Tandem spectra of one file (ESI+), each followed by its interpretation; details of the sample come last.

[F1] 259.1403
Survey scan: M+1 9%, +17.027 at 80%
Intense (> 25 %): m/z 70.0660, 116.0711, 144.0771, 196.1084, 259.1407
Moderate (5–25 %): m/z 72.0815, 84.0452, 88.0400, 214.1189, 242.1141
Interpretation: Ion formula C10H19N4O4+; adduct and structure open. Likely class: Carboxylic acids and derivatives. Retention time: 10.3 min. CE 35.
Annotated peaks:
  70.0660 C4H8N+
  72.0815 C4H10N+
  84.0452 C4H6NO+
  88.0400 C3H6NO2+
  116.0711 C5H10NO2+
  144.0771 C5H10N3O2+
  196.1084 C9H14N3O2+ loss of CH5NO2
  214.1189 C9H16N3O3+ loss of CH3NO
  242.1141 C10H16N3O4+ loss of NH3
  259.1407 C10H19N4O4+ precursor

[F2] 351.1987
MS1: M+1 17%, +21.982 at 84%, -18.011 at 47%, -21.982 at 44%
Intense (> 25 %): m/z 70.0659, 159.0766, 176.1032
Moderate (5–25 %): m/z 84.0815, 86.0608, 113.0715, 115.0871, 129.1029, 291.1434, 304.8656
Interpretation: Ion formula C12H27N6O6+; adduct and structure open. Likely class: Carboxylic acids and derivatives. Retention time: 10.3 min. CE 35.
Annotated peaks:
  70.0659 C4H8N+
  84.0815 C5H10N+
  86.0608 C4H8NO+
  113.0715 C5H9N2O+
  115.0871 C5H11N2O+
  129.1029 C6H13N2O+
  159.0766 C6H11N2O3+
  176.1032 C6H14N3O3+

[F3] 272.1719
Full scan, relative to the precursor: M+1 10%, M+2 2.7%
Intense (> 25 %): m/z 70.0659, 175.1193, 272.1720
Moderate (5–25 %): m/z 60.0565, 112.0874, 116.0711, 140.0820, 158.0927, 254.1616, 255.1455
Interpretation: [M+H]+ of C11H21N5O3. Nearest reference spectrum Prolylarginine, NC(=N)NCCCC(NC(=O)C1CCCN1)C(=O)O; the fit is partial, so an isomer is as likely. Class: Organic acids and derivatives > Carboxylic acids and derivatives. Retention time: 10.2 min. CE 35.
Annotated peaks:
  70.0659 C4H8N+
  112.0874 C5H10N3+
  116.0711 C5H10NO2+
  140.0820 C6H10N3O+
  158.0927 C6H12N3O2+
  175.1193 C6H15N4O2+ loss of C5H7NO
  254.1616 C11H20N5O2+ loss of H2O
  255.1455 C11H19N4O3+ loss of NH3
  272.1720 C11H22N5O3+ precursor

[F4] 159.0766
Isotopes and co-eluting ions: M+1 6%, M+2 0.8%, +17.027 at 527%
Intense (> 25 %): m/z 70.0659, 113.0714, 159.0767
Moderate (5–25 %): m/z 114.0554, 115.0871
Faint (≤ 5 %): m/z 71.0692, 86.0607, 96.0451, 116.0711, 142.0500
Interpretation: Ion formula C6H11N2O3+; adduct and structure open. Likely class: Carboxylic acids and derivatives. Retention time: 10.3 min. CE 35.
Annotated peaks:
  70.0659 C4H8N+ loss of C2H3NO3
  86.0607 C4H8NO+ loss of C2H3NO2
  113.0714 C5H9N2O+ loss of CH2O2
  114.0554 C5H8NO2+ loss of CH3NO
  115.0871 C5H11N2O+ loss of CO2
  116.0711 C5H10NO2+ loss of HNCO
  159.0767 C6H11N2O3+ precursor

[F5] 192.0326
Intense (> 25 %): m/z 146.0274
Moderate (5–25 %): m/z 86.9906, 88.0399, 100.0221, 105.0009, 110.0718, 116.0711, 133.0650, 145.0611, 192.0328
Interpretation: Ion formula C6H10NO4S+; adduct and structure open. Likely class: Carboxylic acids and derivatives. Retention time: 10.2 min. CE 35.
Annotated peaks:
  86.9906 C3H3OS+
  88.0399 C3H6NO2+
  100.0221 C4H6NS+ loss of C2H4O4
  105.0009 C3H5O2S+ loss of C3H5NO2
  116.0711 C5H10NO2+ loss of CO2S
  146.0274 C5H8NO2S+ loss of CH2O2
  192.0328 C6H10NO4S+ precursor

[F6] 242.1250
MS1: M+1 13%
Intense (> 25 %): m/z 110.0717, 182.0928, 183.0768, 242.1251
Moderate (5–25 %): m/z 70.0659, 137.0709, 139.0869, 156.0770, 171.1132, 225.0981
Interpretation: C9H16N5O3+; most likely C9H15N5O3 as [M+H]+. No structure assigned. Likely class: Carboxylic acids and derivatives. Retention time: 10.5 min. CE 35.
Annotated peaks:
  70.0659 C4H8N+
  110.0717 C5H8N3+
  137.0709 C7H9N2O+
  139.0869 C7H11N2O+
  156.0770 C6H10N3O2+ loss of C3H6N2O
  171.1132 C8H15N2O2+ loss of CHN3O
  182.0928 C8H12N3O2+ loss of CH4N2O
  183.0768 C8H11N2O3+ loss of CH5N3
  225.0981 C9H13N4O3+ loss of NH3
  242.1251 C9H16N5O3+ precursor

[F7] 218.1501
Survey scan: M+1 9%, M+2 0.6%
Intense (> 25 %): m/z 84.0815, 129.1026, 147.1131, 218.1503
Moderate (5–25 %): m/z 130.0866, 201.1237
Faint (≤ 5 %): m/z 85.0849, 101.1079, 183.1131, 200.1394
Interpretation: Ion formula C9H20N3O3+; adduct and structure open. Likely class: Carboxylic acids and derivatives. Retention time: 10.3 min. CE 35.
Annotated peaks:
  84.0815 C5H10N+
  101.1079 C5H13N2+
  129.1026 C6H13N2O+ loss of C3H7NO2
  130.0866 C6H12NO2+ loss of C3H8N2O
  147.1131 C6H15N2O2+ loss of C3H5NO
  201.1237 C9H17N2O3+ loss of NH3
  218.1503 C9H20N3O3+ precursor

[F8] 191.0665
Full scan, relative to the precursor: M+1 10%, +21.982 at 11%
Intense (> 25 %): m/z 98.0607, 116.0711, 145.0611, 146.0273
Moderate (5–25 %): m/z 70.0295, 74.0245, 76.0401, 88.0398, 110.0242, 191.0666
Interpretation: C6H11N2O5+; most likely C6H10N2O5 as [M+H]+. No structure assigned. Retention time: 10.4 min. CE 35.
Annotated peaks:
  70.0295 C3H4NO+
  74.0245 C2H4NO2+
  76.0401 C2H6NO2+
  88.0398 C3H6NO2+
  98.0607 C5H8NO+ loss of CH3NO4
  110.0242 C5H4NO2+ loss of CH7NO3
  116.0711 C5H10NO2+ loss of CHNO3
  145.0611 C5H9N2O3+ loss of CH2O2
  191.0666 C6H11N2O5+ precursor
Chance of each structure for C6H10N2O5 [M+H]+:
  NC(CC(=O)O)C(=O)NCC(=O)O: 8%
  H-ASP(GLY-OH)-OH, NC(CC(=O)NCC(=O)O)C(=O)O: 5%
  something else: 87%

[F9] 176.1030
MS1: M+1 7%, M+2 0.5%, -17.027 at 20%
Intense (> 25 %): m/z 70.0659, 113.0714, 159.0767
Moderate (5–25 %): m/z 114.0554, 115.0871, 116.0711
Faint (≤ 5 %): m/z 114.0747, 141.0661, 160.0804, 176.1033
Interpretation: Putatively Citrulline (C6H13N3O3, [M+H]+): C(N)(CCCNC(N)=O)C(=O)O. Class: Carboxylic acids and derivatives. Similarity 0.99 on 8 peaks. Retention time: 10.3 min. CE 35.
Annotated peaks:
  70.0659 C4H8N+
  113.0714 C5H9N2O+ loss of CH5NO2
  114.0554 C5H8NO2+ loss of CH6N2O
  115.0871 C5H11N2O+ loss of CH3NO2
  116.0711 C5H10NO2+ (piece *CCCC(N)C(=O)O)
  141.0661 C6H9N2O2+ loss of H2O + NH3
  159.0767 C6H11N2O3+ loss of NH3
  176.1033 C6H14N3O3+ precursor

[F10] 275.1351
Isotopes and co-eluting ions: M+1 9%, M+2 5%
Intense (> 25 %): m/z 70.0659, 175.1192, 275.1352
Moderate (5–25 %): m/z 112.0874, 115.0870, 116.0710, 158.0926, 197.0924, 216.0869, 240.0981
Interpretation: [M+H]+ of C10H18N4O5. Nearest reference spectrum 5-carbamimidamido-2-(3-carboxypropanoylamino)pentanoic acid, N=C(N)NCCCC(NC(=O)CCC(=O)O)C(=O)O; the fit is partial, so an isomer is as likely. Compound class: Carboxylic acids and derivatives. Retention time: 10.3 min. CE 35.
Annotated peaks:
  70.0659 C4H8N+
  112.0874 C5H10N3+
  116.0710 C5H10NO2+
  158.0926 C6H12N3O2+
  175.1192 C6H15N4O2+
  197.0924 C9H13N2O3+ loss of CH6N2O2
  216.0869 C9H14NO5+ loss of CH5N3
  240.0981 C10H14N3O4+ loss of H2O + NH3
  275.1352 C10H19N4O5+ precursor

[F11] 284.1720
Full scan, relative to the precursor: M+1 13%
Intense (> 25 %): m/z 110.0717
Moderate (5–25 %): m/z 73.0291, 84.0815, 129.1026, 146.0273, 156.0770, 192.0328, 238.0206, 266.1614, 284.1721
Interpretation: C12H22N5O3+; most likely C12H21N5O3 as [M+H]+. No structure assigned. Likely class: Carboxylic acids and derivatives. Retention time: 10.4 min. CE 35.
Annotated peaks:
  73.0291 C3H5O2+
  84.0815 C5H10N+
  110.0717 C5H8N3+
  129.1026 C6H13N2O+
  156.0770 C6H10N3O2+
  266.1614 C12H20N5O2+ loss of H2O
  284.1721 C12H22N5O3+ precursor
Chance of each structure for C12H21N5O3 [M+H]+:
  Histidinyl-Lysine, NCCCCC(NC(=O)C(N)Cc1c[nH]cn1)C(=O)O: 35%
  something else: 65%

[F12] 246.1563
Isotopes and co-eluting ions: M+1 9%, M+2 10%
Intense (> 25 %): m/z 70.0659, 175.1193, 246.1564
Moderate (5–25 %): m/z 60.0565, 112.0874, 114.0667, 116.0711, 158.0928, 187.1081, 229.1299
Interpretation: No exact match. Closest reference: 2-(2-amino-5-carbamimidamidopentanamido)-3-methylpentanoic acid, CCC(C)C(NC(=O)C(N)CCCN=C(N)N)C(=O)O ([M+H]+ 288.2030), shifted by -42.0470 (-C3H6). Formula C9H19N5O3, [M+H]+. The link is tentative. Retention time: 10.4 min. CE 35.
Annotated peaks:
  70.0659 C4H8N+
  112.0874 C5H10N3+
  114.0667 C4H8N3O+
  116.0711 C5H10NO2+
  158.0928 C6H12N3O2+ loss of C3H8N2O
  175.1193 C6H15N4O2+ loss of C3H5NO
  187.1081 C8H15N2O3+ loss of CH5N3
  229.1299 C9H17N4O3+ loss of NH3
  246.1564 C9H20N5O3+ precursor

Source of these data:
Organism: Bacteroides thetaiotaomicron
MS platform: Thermo Q-Exactive HF
Preparation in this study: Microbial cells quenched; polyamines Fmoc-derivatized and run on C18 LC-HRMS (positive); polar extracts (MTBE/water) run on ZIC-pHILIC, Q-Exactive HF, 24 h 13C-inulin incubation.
Time: 24 h
Strain: ATCC 29148
Treatment: 13C-labelled inulin tracer
Material: microbial cells
Method: HILIC-HRMS
Dataset: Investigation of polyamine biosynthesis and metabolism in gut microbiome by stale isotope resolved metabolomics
